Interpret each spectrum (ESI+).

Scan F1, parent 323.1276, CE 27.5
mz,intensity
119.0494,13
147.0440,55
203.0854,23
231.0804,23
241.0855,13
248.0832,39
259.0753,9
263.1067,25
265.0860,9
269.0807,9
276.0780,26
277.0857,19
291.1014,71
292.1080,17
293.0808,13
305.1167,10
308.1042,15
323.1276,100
Composition C20H19O4+; not identified further. (p = 1.00).
Assigned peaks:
- 119.0494: C8H7O+
- 147.0440: C9H7O2+
- 203.0854: C16H11+
- 231.0804: C17H11O+
- 241.0855: C15H13O3+
- 248.0832: C17H12O2+•
- 259.0753: C18H11O2+
- 263.1067: C18H15O2+
- 265.0860: C17H13O3+
- 269.0807: C16H13O4+
- 276.0780: C18H12O3+•
- 277.0857: C18H13O3+
- 291.1014: C19H15O3+
- 293.0808: C18H13O4+
- 305.1167: C20H17O3+
- 308.1042: C19H16O4+•
- 323.1276: C20H19O4+ (precursor)

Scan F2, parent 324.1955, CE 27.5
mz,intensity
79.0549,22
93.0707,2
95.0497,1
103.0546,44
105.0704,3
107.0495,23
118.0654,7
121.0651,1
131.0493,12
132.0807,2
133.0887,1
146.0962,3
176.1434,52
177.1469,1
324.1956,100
Composition C21H26NO2+; not identified further. (p = 0.99).
Assigned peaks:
- 79.0549: C6H7+
- 103.0546: C8H7+
- 105.0704: C8H9+
- 107.0495: C7H7O+
- 118.0654: C8H8N+
- 131.0493: C9H7O+
- 132.0807: C9H10N+
- 146.0962: C10H12N+
- 176.1434: C12H18N+
- 324.1956: C21H26NO2+ (precursor)

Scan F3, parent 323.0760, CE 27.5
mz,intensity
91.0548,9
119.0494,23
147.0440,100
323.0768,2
Composition C15H15O8+; not identified further. (p = 0.98).
Assigned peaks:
- 91.0548: C7H7+
- 119.0494: C8H7O+
- 147.0440: C9H7O2+
- 323.0768: C15H15O8+ (precursor)
Candidates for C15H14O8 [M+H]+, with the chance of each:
- 0.08 O=C(C=Cc1ccc(O)cc1)OC1=C(O)C(C(O)CO)OC1=O
- 0.05 O=C(C=Cc1ccc(O)cc1)OC1=C(O)C(=O)OC1C(O)CO
- 0.87 something else

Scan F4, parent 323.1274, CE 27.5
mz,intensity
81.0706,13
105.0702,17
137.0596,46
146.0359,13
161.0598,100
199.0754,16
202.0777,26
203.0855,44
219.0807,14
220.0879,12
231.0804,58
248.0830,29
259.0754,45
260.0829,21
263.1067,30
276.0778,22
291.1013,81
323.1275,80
Composition C20H19O4+; not identified further. (p = 1.00).
Assigned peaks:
- 81.0706: C6H9+
- 105.0702: C8H9+
- 137.0596: C8H9O2+
- 146.0359: C9H6O2+•
- 161.0598: C10H9O2+
- 199.0754: C13H11O2+
- 202.0777: C16H10+•
- 203.0855: C16H11+
- 219.0807: C16H11O+
- 220.0879: C16H12O+•
- 231.0804: C17H11O+
- 248.0830: C17H12O2+•
- 259.0754: C18H11O2+
- 260.0829: C18H12O2+•
- 263.1067: C18H15O2+
- 276.0778: C18H12O3+•
- 291.1013: C19H15O3+
- 323.1275: C20H19O4+ (precursor)

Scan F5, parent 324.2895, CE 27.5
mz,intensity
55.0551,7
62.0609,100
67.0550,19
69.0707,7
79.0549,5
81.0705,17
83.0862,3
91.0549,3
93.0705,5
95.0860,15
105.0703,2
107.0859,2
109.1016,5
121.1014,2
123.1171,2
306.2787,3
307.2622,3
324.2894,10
[M+H]+ of NAE 18:2, C20H37NO2. (p = 0.99).
Assigned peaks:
- 55.0551: C4H7+
- 62.0609: C2H8NO+
- 67.0550: C5H7+
- 69.0707: C5H9+
- 79.0549: C6H7+
- 81.0705: C6H9+
- 93.0705: C7H9+
- 95.0860: C7H11+
- 109.1016: C8H13+
- 324.2894: C20H38NO2+ (precursor)

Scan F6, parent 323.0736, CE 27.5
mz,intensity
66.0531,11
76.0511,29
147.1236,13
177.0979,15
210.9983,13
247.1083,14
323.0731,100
Unknown.

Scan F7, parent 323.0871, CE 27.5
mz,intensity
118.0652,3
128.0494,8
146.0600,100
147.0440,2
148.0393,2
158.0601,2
Level 4: C14H14N2O7 | [M+H]+.
Assigned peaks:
- 128.0494: C9H6N+
- 146.0600: C9H8NO+

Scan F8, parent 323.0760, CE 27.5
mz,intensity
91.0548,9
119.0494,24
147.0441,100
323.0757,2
Composition C15H15O8+; not identified further. (p = 0.98).
Assigned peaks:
- 91.0548: C7H7+
- 119.0494: C8H7O+
- 147.0441: C9H7O2+
- 323.0757: C15H15O8+ (precursor)
Candidates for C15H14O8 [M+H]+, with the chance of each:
- 0.08 O=C(C=Cc1ccc(O)cc1)OC1=C(O)C(C(O)CO)OC1=O
- 0.05 O=C(C=Cc1ccc(O)cc1)OC1=C(O)C(=O)OC1C(O)CO
- 0.87 something else

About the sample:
Species named by the depositors: Sesbania cannabina
Instrument: Q Exactive
Title: Reference metabolome of Sesbania cannabina, several tissues, redundant spectra removed
